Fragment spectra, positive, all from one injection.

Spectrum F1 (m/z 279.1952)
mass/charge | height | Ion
81.0705 | 565 | C6H9+
83.0497 | 672 | C5H7O+
93.0704 | 487 | C7H9+
95.0860 | 670 | C7H11+
105.0702 | 264 | C8H9+
107.0858 | 476 | C8H11+
109.0651 | 446 | C7H9O+
109.1015 | 415 | C8H13+
111.0807 | 360 | C7H11O+
119.0857 | 397 | C9H11+
121.1013 | 462 | 
123.0806 | 385 | 
133.1013 | 328 | 
135.1169 | 293 | C10H15+
139.0753 | 999 | C8H11O2+
145.1012 | 400 | 
149.0962 | 265 | C10H13O+
159.1168 | 360 | C12H15+
161.1324 | 323 | C12H17+
163.1117 | 693 | C11H15O+
185.1325 | 302 | C14H17+ (loss of C3H10O3)
203.1431 | 285 | C14H19O+ (loss of C3H8O2)
219.1378 | 359 | C14H19O2+ (loss of C3H8O)
223.2055 | 593 | C15H27O+ (loss of C2O2)
247.1328 | 269 | 
251.2004 | 422 | C16H27O2+ (loss of CO)
261.1843 | 289 | C17H25O2+ (loss of H2O)
279.1943 | 612 | C17H27O3+ precursor
ID: Ion formula C17H27O3+; adduct and structure open. (p = 0.99). Elutes at 9.2 min.

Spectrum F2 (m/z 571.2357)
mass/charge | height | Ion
81.0705 | 22 | C6H9+
91.0547 | 19 | C7H7+
93.0704 | 20 | C7H9+
95.0496 | 20 | C6H7O+
95.0861 | 22 | C7H11+
105.0702 | 18 | C8H9+
107.0859 | 23 | C8H11+
109.0652 | 22 | C7H9O+
109.1015 | 16 | C8H13+
119.0857 | 27 | C9H11+
121.0650 | 16 | C8H9O+
131.0856 | 17 | 
133.1015 | 19 | 
135.0804 | 17 | 
145.1014 | 18 | 
195.0628 | 191 | C8H12NaO4+
209.0784 | 163 | C9H14NaO4+
213.0733 | 127 | C8H14NaO5+
281.0995 | 205 | C12H18NaO6+
295.1151 | 299 | C13H20NaO6+
299.1099 | 183 | C12H20NaO7+
305.1572 | 103 | C12H26NaO7+
367.1362 | 32 | C16H24NaO8+
381.1519 | 214 | C17H26NaO8+
385.1469 | 143 | C16H26NaO9+
467.1888 | 122 | C21H32NaO10+
471.1838 | 49 | C20H32NaO11+
571.2349 | 999 | C25H40NaO13+ precursor
ID: C25H40NaO13+; most likely C25H40O13 as [M+Na]+. No structure assigned. Likely class: Carboxylic acids and derivatives. (p = 0.99). Elutes at 9.2 min.
Ranked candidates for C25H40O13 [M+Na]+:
CCC(O)C(=O)OC(CC)C(=O)OC(CC)C(=O)OC(CC)C(=O)OC(CC)C(=O)OC(CC)C(=O)OC: 7%
COC(=O)CC(C)OC(=O)CC(C)OC(=O)CC(C)OC(=O)CC(C)OC(=O)CC(C)OC(=O)CC(C)O (in silico): 6%
none of these: 87%

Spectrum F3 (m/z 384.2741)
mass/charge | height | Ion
79.0548 | 299 | C6H7+
81.0705 | 461 | C6H9+
91.0547 | 445 | C7H7+
93.0704 | 489 | C7H9+
95.0860 | 361 | C7H11+
97.0653 | 226 | C6H9O+
99.0445 | 999 | C5H7O2+
101.0601 | 628 | C5H9O2+
105.0703 | 387 | C8H9+
107.0859 | 310 | C8H11+
117.0701 | 480 | C9H9+
119.0858 | 423 | C9H11+
129.0548 | 327 | C6H9O3+
129.0701 | 367 | C10H9+
131.0704 | 726 | C6H11O3+
131.0857 | 542 | 
133.1012 | 405 | 
139.0753 | 255 | C8H11O2+
143.0856 | 344 | C11H11+
145.1012 | 421 | 
157.1011 | 295 | C12H13+
159.1168 | 280 | C12H15+
161.0959 | 232 | C11H13O+
169.1009 | 265 | C13H13+
171.1164 | 258 | C13H15+
173.1325 | 233 | C13H17+
183.1167 | 304 | C14H15+
187.1481 | 338 | C14H19+
ID: Ion formula C21H38NO5+; adduct and structure open. (p = 0.99). Elutes at 9.2 min.

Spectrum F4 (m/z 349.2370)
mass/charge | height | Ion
79.0548 | 659 | C6H7+
81.0705 | 925 | C6H9+
91.0547 | 692 | C7H7+
93.0704 | 967 | C7H9+
95.0860 | 851 | C7H11+
105.0702 | 823 | C8H9+
107.0859 | 750 | C8H11+
109.0651 | 519 | C7H9O+
109.1015 | 560 | C8H13+
117.0701 | 654 | C9H9+
119.0858 | 879 | C9H11+
121.1014 | 657 | 
129.0699 | 511 | C10H9+
131.0856 | 999 | 
133.1013 | 804 | 
135.0805 | 525 | 
143.0856 | 559 | C11H11+
145.1012 | 876 | 
147.1169 | 492 | C11H15+
157.1011 | 601 | C12H13+
159.1169 | 620 | C12H15+
169.1010 | 519 | C13H13+
171.1166 | 629 | C13H15+
173.1324 | 569 | C13H17+
183.1167 | 549 | C14H15+
187.1131 | 485 | 
239.1793 | 534 | C18H23+
257.1901 | 491 | C18H25O+ (loss of C3H8O3)
ID: C21H33O4+; most likely C21H32O4 as [M+H]+. No structure assigned. (p = 0.84). Elutes at 9.2 min.

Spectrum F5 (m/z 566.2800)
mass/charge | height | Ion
81.0705 | 67 | C6H9+
87.0446 | 383 | C4H7O2+
89.0602 | 81 | C4H9O2+
91.0547 | 58 | C7H7+
93.0704 | 70 | C7H9+
95.0496 | 59 | C6H7O+
95.0859 | 63 | C7H11+
101.0601 | 140 | C5H9O2+
105.0701 | 75 | C8H9+
107.0859 | 63 | C8H11+
109.0651 | 65 | C7H9O+
119.0705 | 146 | C5H11O3+
119.0856 | 70 | C9H11+
121.1014 | 58 | 
131.0858 | 63 | 
142.0864 | 73 | 
145.1010 | 57 | 
155.0702 | 999 | C8H11O3+
173.0811 | 166 | C8H13O4+
205.1065 | 93 | C9H17O5+
241.1063 | 97 | C12H17O5+
259.1173 | 256 | C12H19O6+
291.1435 | 129 | C13H23O7+
293.1745 | 122 | C17H25O4+
345.1548 | 85 | C16H25O8+
377.1797 | 89 | C17H29O9+
444.1404 | 70 | 
462.1502 | 89 | 
ID: C25H44NO13+; most likely C25H40O13 as [M+NH4]+. No structure assigned. Likely class: Carboxylic acids and derivatives. (p = 0.93). Elutes at 9.3 min.
Ranked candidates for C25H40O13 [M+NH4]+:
COC(=O)CC(C)OC(=O)CC(C)OC(=O)CC(C)OC(=O)CC(C)OC(=O)CC(C)OC(=O)CC(C)O (in silico): 16%
none of these: 84%

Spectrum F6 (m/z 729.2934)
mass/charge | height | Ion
79.0549 | 43 | C6H7+
81.0705 | 43 | C6H9+
91.0547 | 40 | C7H7+
93.0705 | 61 | C7H9+
95.0497 | 52 | C6H7O+
95.0862 | 45 | C7H11+
105.0703 | 52 | C8H9+
109.0648 | 47 | C7H9O+
109.1015 | 48 | C8H13+
119.0857 | 39 | C9H11+
121.0649 | 40 | C8H9O+
121.1014 | 37 | 
131.0855 | 40 | 
133.1013 | 45 | 
149.0962 | 38 | C10H13O+
195.0628 | 437 | C8H12NaO4+
213.0731 | 133 | C8H14NaO5+
281.0994 | 673 | C12H18NaO6+
299.1106 | 139 | C12H20NaO7+
367.1359 | 364 | C16H24NaO8+
385.1468 | 158 | C16H26NaO9+
453.1726 | 230 | C20H30NaO10+
471.1858 | 107 | C22H31O11+
539.2102 | 99 | C24H36NaO12+
557.2165 | 51 | 
625.2429 | 55 | 
643.2581 | 60 | 
729.2910 | 999 | C32H50NaO17+ precursor
ID: C32H50NaO17+; most likely C32H50O17 as [M+Na]+. No structure assigned. Likely class: Carboxylic acids and derivatives. (p = 0.99). Elutes at 9.3 min.
Ranked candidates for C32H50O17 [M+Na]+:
CC(O)CC(=O)OC(C)CC(=O)OC(C)CC(=O)OC(C)CC(=O)OC(C)CC(=O)OC(C)CC(=O)OC(C)CC(=O)OC(C)CC(=O)O (in silico): 21%
CCC(O)C(=O)OC(CC)C(=O)OC(CC)C(=O)OC(CC)C(=O)OC(CC)C(=O)OC(CC)C(=O)OC(CC)C(=O)OC(CC)C(=O)O: 7%
none of these: 72%

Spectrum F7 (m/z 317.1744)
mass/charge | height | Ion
79.0548 | 446 | C6H7+
81.0705 | 664 | C6H9+
91.0547 | 488 | C7H7+
93.0704 | 581 | C7H9+
95.0496 | 391 | C6H7O+
95.0860 | 659 | C7H11+
102.0553 | 559 | 
105.0702 | 545 | C8H9+
107.0495 | 959 | C7H7O+
107.0859 | 511 | C8H11+
109.0651 | 499 | C7H9O+
109.1015 | 398 | C8H13+
119.0857 | 613 | C9H11+
121.0650 | 445 | C8H9O+
123.1169 | 402 | C9H15+
131.0856 | 498 | 
133.1012 | 411 | 
135.0805 | 592 | 
143.0856 | 418 | C11H11+
145.1011 | 496 | 
157.1011 | 411 | C12H13+
159.1167 | 395 | C12H15+
161.0961 | 395 | C11H13O+
177.0917 | 455 | C11H13O2+
229.1222 | 551 | C15H17O2+ (loss of C4H8O2)
285.1491 | 542 | C18H21O3+ (loss of CH4O)
299.2011 | 956 | 
317.1741 | 999 | C19H25O4+ precursor
ID: Ion formula C19H25O4+; adduct and structure open. (p = 1.00). Elutes at 9.4 min.

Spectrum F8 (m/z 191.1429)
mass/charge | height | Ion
79.0548 | 35 | C6H7+
81.0705 | 70 | C6H9+
91.0547 | 52 | C7H7+
93.0704 | 51 | C7H9+ (loss of C6H10O)
95.0496 | 47 | C6H7O+ (loss of C7H12)
95.0860 | 47 | C7H11+ (loss of C6H8O)
105.0702 | 63 | C8H9+ (loss of C5H10O)
107.0859 | 82 | C8H11+ (loss of C5H8O)
109.0651 | 61 | C7H9O+ (loss of C6H10)
109.1015 | 49 | C8H13+ (loss of C5H6O)
117.0701 | 78 | C9H9+ (loss of C4H10O)
119.0858 | 44 | C9H11+ (loss of C4H8O)
121.0650 | 72 | C8H9O+ (loss of C5H10)
121.1014 | 77 | 
123.0806 | 159 | 
131.0856 | 194 | 
133.1013 | 101 | 
135.0805 | 319 | 
135.1168 | 41 | C10H15+ (loss of C3H4O)
145.1012 | 84 | 
147.1168 | 35 | C11H15+ (loss of C2H4O)
149.0961 | 55 | C10H13O+ (loss of C3H6)
149.1326 | 30 | C11H17+ (loss of C2H2O)
159.1169 | 123 | C12H15+ (loss of CH4O)
163.1118 | 28 | C11H15O+ (loss of C2H4)
173.0965 | 29 | 
173.1326 | 123 | C13H17+ (loss of H2O)
191.1430 | 999 | C13H19O+ precursor
ID: Ion formula C13H19O+; adduct and structure open. (p = 1.00). Elutes at 9.4 min.

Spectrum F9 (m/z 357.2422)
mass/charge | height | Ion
79.0548 | 511 | C6H7+
81.0704 | 676 | C6H9+
91.0547 | 677 | C7H7+
93.0703 | 708 | C7H9+
95.0860 | 642 | C7H11+
105.0702 | 573 | C8H9+
107.0858 | 503 | C8H11+
109.1015 | 467 | C8H13+
117.0701 | 669 | C9H9+
119.0857 | 518 | C9H11+
129.0699 | 669 | C10H9+
131.0856 | 760 | 
141.0698 | 537 | C11H9+
143.0855 | 673 | C11H11+
145.1011 | 481 | 
155.0854 | 423 | C12H11+
157.1011 | 504 | C12H13+
169.1010 | 973 | C13H13+
171.1166 | 643 | C13H15+
181.1011 | 485 | C14H13+
183.1167 | 555 | C14H15+
185.1323 | 418 | C14H17+
195.1168 | 772 | C15H15+
213.1273 | 999 | C15H17O+
240.2320 | 639 | 
295.1903 | 544 | 
325.2158 | 475 | C22H29O2+ (loss of CH4O)
357.2422 | 809 | C23H33O3+ precursor
ID: Ion formula C23H33O3+; adduct and structure open. (p = 1.00). Elutes at 9.5 min.

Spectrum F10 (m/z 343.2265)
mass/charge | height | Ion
79.0548 | 654 | C6H7+
81.0705 | 999 | C6H9+
91.0547 | 730 | C7H7+
93.0704 | 878 | C7H9+
95.0860 | 865 | C7H11+
97.0653 | 670 | C6H9O+
105.0703 | 813 | C8H9+
107.0859 | 791 | C8H11+
109.0652 | 515 | C7H9O+
109.1015 | 573 | C8H13+
117.0701 | 643 | C9H9+
119.0857 | 811 | C9H11+
121.1014 | 617 | 
131.0856 | 806 | 
133.1012 | 672 | 
135.0806 | 505 | 
143.0855 | 571 | C11H11+
145.1011 | 721 | 
147.0804 | 506 | C10H11O+
157.1012 | 562 | C12H13+
159.1167 | 512 | C12H15+
169.1010 | 610 | C13H13+
171.1167 | 562 | C13H15+
240.2321 | 530 | 
269.1533 | 793 | C18H21O2+ (loss of C4H10O)
311.1633 | 838 | 
325.2167 | 684 | C22H29O2+ (loss of H2O)
343.2276 | 710 | C22H31O3+ precursor
ID: Ion formula C22H31O3+; adduct and structure open. (p = 1.00). Elutes at 9.5 min.

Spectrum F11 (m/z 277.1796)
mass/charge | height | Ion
79.0548 | 226 | C6H7+
81.0705 | 325 | C6H9+
85.0654 | 267 | C5H9O+
91.0547 | 287 | C7H7+
93.0704 | 339 | C7H9+
95.0860 | 257 | C7H11+
105.0702 | 314 | C8H9+
107.0858 | 291 | C8H11+
109.0651 | 346 | C7H9O+
117.0701 | 245 | C9H9+
119.0857 | 407 | C9H11+
121.1013 | 322 | 
123.0806 | 326 | 
131.0856 | 332 | 
133.1012 | 293 | 
143.0856 | 278 | C11H11+
145.1012 | 258 | 
149.0961 | 234 | C10H13O+
157.1012 | 325 | C12H13+
161.0961 | 264 | C11H13O+
185.1325 | 277 | C14H17+ (loss of C3H8O3)
199.1482 | 225 | C15H19+ (loss of C2H6O3)
203.1066 | 336 | C13H15O2+ (loss of C4H10O)
217.1223 | 231 | C14H17O2+ (loss of C3H8O)
227.1427 | 238 | C16H19O+ (loss of CH6O2)
245.1539 | 266 | C16H21O2+ (loss of CH4O)
259.1696 | 239 | C17H23O2+ (loss of H2O)
277.1799 | 999 | C17H25O3+ precursor
ID: Ion formula C17H25O3+; adduct and structure open. (p = 1.00). Elutes at 9.5 min.

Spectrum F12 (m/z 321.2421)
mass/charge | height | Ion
81.0704 | 54 | C6H9+
93.0703 | 52 | C7H9+
95.0860 | 52 | C7H11+
105.0702 | 41 | C8H9+
107.0858 | 68 | C8H11+
109.1015 | 50 | C8H13+
119.0857 | 64 | C9H11+
121.1013 | 66 | 
123.0805 | 33 | 
133.1012 | 75 | 
135.0804 | 42 | 
135.1168 | 121 | C10H15+
145.1011 | 44 | 
147.1167 | 111 | C11H15+
149.0960 | 85 | C10H13O+
149.1324 | 31 | 
151.1116 | 66 | C10H15O+
159.1167 | 36 | 
161.1323 | 57 | C12H17+
163.1116 | 182 | C11H15O+
175.1480 | 64 | C13H19+
275.2366 | 201 | C19H31O+ (loss of CH2O2)
303.2314 | 999 | C20H31O2+ (loss of H2O)
ID: C20H33O3+; most likely C20H32O3 as [M+H]+. No structure assigned. (p = 0.90). Elutes at 9.5 min.
Ranked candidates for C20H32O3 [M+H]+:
12,15-Epoxy-13,14-dimethyloctadeca-12,14,16-trienoic acid, CC=Cc1oc(CCCCCCCCCCC(=O)O)c(C)c1C: 37%
6-Oxocativic acid, CC1=CC(=O)C2C(C)(C)CCCC2(C)C1CCC(C)CC(=O)O: 6%
none of these: 57%

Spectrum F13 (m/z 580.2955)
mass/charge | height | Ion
81.0706 | 107 | C6H9+
83.0498 | 795 | C5H7O+
87.0446 | 410 | C4H7O2+
89.0603 | 105 | C4H9O2+
91.0548 | 70 | C7H7+
93.0705 | 98 | C7H9+
95.0497 | 79 | C6H7O+
95.0861 | 96 | C7H11+
101.0602 | 388 | C5H9O2+
105.0701 | 82 | C8H9+
107.0860 | 97 | C8H11+
109.0652 | 83 | C7H9O+
115.0757 | 125 | C6H11O2+
119.0706 | 128 | C5H11O3+
119.0856 | 82 | C9H11+
131.0856 | 85 | 
133.0861 | 72 | 
133.1013 | 83 | 
135.0806 | 73 | 
149.0963 | 70 | C10H13O+
155.0704 | 999 | C8H11O3+
169.0862 | 293 | C9H13O3+
173.0810 | 198 | C8H13O4+
187.0966 | 114 | C9H15O4+
205.1070 | 90 | C9H17O5+
241.1063 | 77 | C12H17O5+
259.1172 | 185 | C12H19O6+
273.1327 | 108 | C13H21O6+
ID: C26H46NO13+; most likely C26H42O13 as [M+NH4]+. No structure assigned. (p = 0.99). Elutes at 9.6 min.

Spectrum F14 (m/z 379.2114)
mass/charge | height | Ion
79.0548 | 122 | C6H7+
81.0704 | 166 | C6H9+
93.0703 | 160 | C7H9+
95.0860 | 142 | C7H11+
105.0703 | 140 | C8H9+
107.0859 | 126 | C8H11+
109.1015 | 204 | C8H13+
119.0857 | 147 | C9H11+
121.0649 | 115 | C8H9O+
131.0856 | 119 | 
133.1013 | 140 | 
135.0805 | 106 | 
138.1038 | 107 | 
145.1011 | 120 | 
149.0597 | 301 | C9H9O2+
163.0753 | 132 | C10H11O2+
163.1117 | 176 | C11H15O+
191.0702 | 406 | C11H11O3+
219.0651 | 288 | C12H11O4+
231.1014 | 310 | C14H15O3+
255.1015 | 129 | 
273.1120 | 502 | 
287.1638 | 225 | C18H23O3+ (loss of C3H8O3)
311.1640 | 110 | C20H23O3+ (loss of CH8O3)
329.1746 | 999 | C20H25O4+ (loss of CH6O2)
347.1847 | 255 | C20H27O5+ (loss of CH4O)
361.2008 | 619 | C21H29O5+ (loss of H2O)
379.2075 | 209 | C21H31O6+ precursor
ID: Ion formula C21H31O6+; adduct and structure open. (p = 1.00). Elutes at 9.6 min.

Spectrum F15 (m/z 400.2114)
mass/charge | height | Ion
81.0705 | 190 | C6H9+
91.0547 | 540 | C7H7+
93.0704 | 176 | C7H9+
95.0860 | 180 | C7H11+
105.0702 | 243 | C8H9+
107.0859 | 283 | C8H11+
109.0651 | 255 | C7H9O+
117.0701 | 162 | C9H9+
119.0857 | 183 | C9H11+
120.0811 | 172 | C8H10N+
121.0650 | 142 | C8H9O+
121.1013 | 175 | 
129.0700 | 155 | C10H9+
131.0856 | 404 | 
133.0649 | 231 | C9H9O+
133.1013 | 166 | 
135.0805 | 253 | 
141.0699 | 169 | C11H9+
145.1011 | 183 | 
149.0961 | 313 | C10H13O+
155.0855 | 349 | C12H11+
159.0805 | 166 | C11H11O+
197.0961 | 175 | C14H13O+
206.1177 | 155 | C12H16NO2+
289.1578 | 197 | 
324.1954 | 171 | C21H26NO2+ (loss of C2H4O3)
382.2014 | 999 | C23H28NO4+ (loss of H2O)
400.2140 | 428 | C23H30NO5+ precursor
ID: Ion formula C23H30NO5+; adduct and structure open. (p = 0.99). Elutes at 9.6 min.

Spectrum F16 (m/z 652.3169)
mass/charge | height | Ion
87.0446 | 274 | C4H7O2+
101.0601 | 101 | C5H9O2+
119.0705 | 88 | C5H11O3+
155.0702 | 999 | C8H11O3+
173.0809 | 133 | C8H13O4+
187.0965 | 36 | 
191.0914 | 30 | 
205.1069 | 77 | C9H17O5+
241.1068 | 113 | C12H17O5+
259.1174 | 216 | C12H19O6+
291.1436 | 73 | C13H23O7+
345.1542 | 113 | C16H25O8+
377.1805 | 59 | C17H29O9+
ID: C29H50NO15+; most likely C29H46O15 as [M+NH4]+. No structure assigned. Likely class: Carboxylic acids and derivatives. (p = 0.93). Elutes at 9.6 min.
Ranked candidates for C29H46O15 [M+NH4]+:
COC(=O)CC(C)OC(=O)CC(C)OC(=O)CC(C)OC(=O)CC(C)OC(=O)CC(C)OC(=O)CC(C)OC(=O)CC(C)O (in silico): 15%
none of these: 85%

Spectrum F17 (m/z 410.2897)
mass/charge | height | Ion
79.0548 | 553 | C6H7+
81.0704 | 692 | C6H9+
91.0547 | 850 | C7H7+
93.0703 | 712 | C7H9+
95.0860 | 398 | C7H11+
105.0702 | 630 | C8H9+
107.0858 | 405 | C8H11+
117.0700 | 788 | C9H9+
119.0857 | 999 | C9H11+
121.1013 | 310 | 
129.0699 | 651 | C10H9+
131.0855 | 871 | 
133.1012 | 417 | 
135.0804 | 285 | 
141.0698 | 464 | C11H9+
143.0854 | 593 | C11H11+
145.1011 | 589 | 
147.0803 | 742 | C10H11O+
155.0854 | 376 | C12H11+
157.1010 | 485 | C12H13+
159.1167 | 409 | C12H15+
169.1010 | 602 | C13H13+
171.1165 | 467 | C13H15+
181.1010 | 407 | C14H13+
183.1167 | 525 | C14H15+
185.1324 | 412 | C14H17+
195.1167 | 318 | C15H15+
209.1325 | 393 | C16H17+
ID: Ion formula C23H40NO5+; adduct and structure open. (p = 1.00). Elutes at 9.6 min.

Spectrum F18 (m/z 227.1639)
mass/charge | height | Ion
81.0703 | 152 | C6H9+
83.0860 | 255 | C6H11+
85.0652 | 100 | C5H9O+
93.0702 | 193 | C7H9+
95.0858 | 485 | C7H11+
97.1014 | 85 | C7H13+
99.0807 | 97 | C6H11O+
107.0857 | 252 | C8H11+
109.1013 | 390 | C8H13+
111.0805 | 159 | C7H11O+
121.1012 | 463 | 
123.1168 | 184 | C9H15+
125.0596 | 85 | C7H9O2+
125.0960 | 143 | C8H13O+
127.0752 | 117 | C7H11O2+
135.1166 | 249 | C10H15+ (loss of C3H8O3)
139.0751 | 810 | C8H11O2+ (loss of C5H12O)
139.1112 | 80 | C9H15O+ (loss of C4H8O2)
149.1322 | 380 | C11H17+ (loss of C2H6O3)
151.1116 | 105 | C10H15O+ (loss of C3H8O2)
151.1478 | 332 | C11H19+ (loss of C2H4O3)
153.0907 | 167 | C9H13O2+ (loss of C4H10O)
153.1270 | 113 | C10H17O+ (loss of C3H6O2)
177.1271 | 92 | C12H17O+ (loss of CH6O2)
181.1583 | 131 | C12H21O+ (loss of CH2O2)
191.1790 | 269 | 
209.1532 | 999 | C13H21O2+ (loss of H2O)
227.1636 | 587 | C13H23O3+ precursor
ID: Ion formula C13H23O3+; adduct and structure open. (p = 1.00). Elutes at 9.6 min.

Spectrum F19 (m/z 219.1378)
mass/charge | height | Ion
81.0705 | 49 | C6H9+
91.0547 | 54 | C7H7+
95.0860 | 73 | C7H11+
105.0702 | 66 | C8H9+
107.0859 | 49 | C8H11+
109.0651 | 109 | C7H9O+
117.0701 | 70 | C9H9+
119.0857 | 76 | C9H11+
121.1014 | 63 | 
123.0806 | 122 | 
131.0856 | 125 | 
133.1013 | 60 | 
135.0442 | 57 | C8H7O2+ (loss of C6H12)
135.0805 | 49 | 
137.0961 | 95 | C9H13O+ (loss of C5H6O)
145.1012 | 160 | 
149.0961 | 60 | C10H13O+ (loss of C4H6O)
159.0806 | 67 | C11H11O+ (loss of C3H8O)
159.1169 | 194 | C12H15+ (loss of C2H4O2)
163.0754 | 98 | C10H11O2+ (loss of C4H8)
173.1325 | 233 | C13H17+ (loss of CH2O2)
177.0910 | 96 | C11H13O2+ (loss of C3H6)
177.1273 | 93 | C12H17O+ (loss of C2H2O)
187.1117 | 89 | C13H15O+ (loss of CH4O)
191.1431 | 75 | C13H19O+ (loss of CO)
201.1273 | 70 | C14H17O+ (loss of H2O)
204.1144 | 71 | C13H16O2+•
219.1380 | 999 | C14H19O2+ precursor
ID: Ion formula C14H19O2+; adduct and structure open. (p = 1.00). Elutes at 9.7 min.

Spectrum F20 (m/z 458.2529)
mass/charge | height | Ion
79.0549 | 134 | C6H7+
81.0705 | 216 | C6H9+
91.0547 | 519 | C7H7+
93.0704 | 168 | C7H9+
95.0860 | 187 | C7H11+
105.0702 | 201 | C8H9+
107.0859 | 183 | C8H11+
109.0651 | 218 | C7H9O+
109.1015 | 136 | C8H13+
115.0869 | 299 | 
117.0549 | 252 | C5H9O3+
117.0701 | 158 | C9H9+
119.0857 | 159 | C9H11+
120.0810 | 159 | C8H10N+
121.0649 | 136 | C8H9O+
129.0699 | 195 | C10H9+
131.0856 | 368 | 
137.0597 | 339 | C8H9O2+
145.1012 | 175 | 
147.0806 | 148 | C10H11O+
149.0961 | 158 | C10H13O+
169.1010 | 274 | C13H13+
206.1176 | 214 | C12H16NO2+
208.0968 | 191 | C11H14NO3+
289.1582 | 153 | 
324.1957 | 809 | C21H26NO2+
382.2011 | 524 | C23H28NO4+ (loss of C3H8O2)
400.2119 | 999 | C23H30NO5+ (loss of C3H6O)
ID: Ion formula C26H36NO6+; adduct and structure open. (p = 0.93). Elutes at 9.7 min.

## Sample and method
Source given for the study: environmental samples
Acquired on: Q Exactive
Preparation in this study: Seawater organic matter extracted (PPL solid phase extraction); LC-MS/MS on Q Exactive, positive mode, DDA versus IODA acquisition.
Sample: material: seawater dissolved organic matter; method: IODA acquisition, positive mode
Project: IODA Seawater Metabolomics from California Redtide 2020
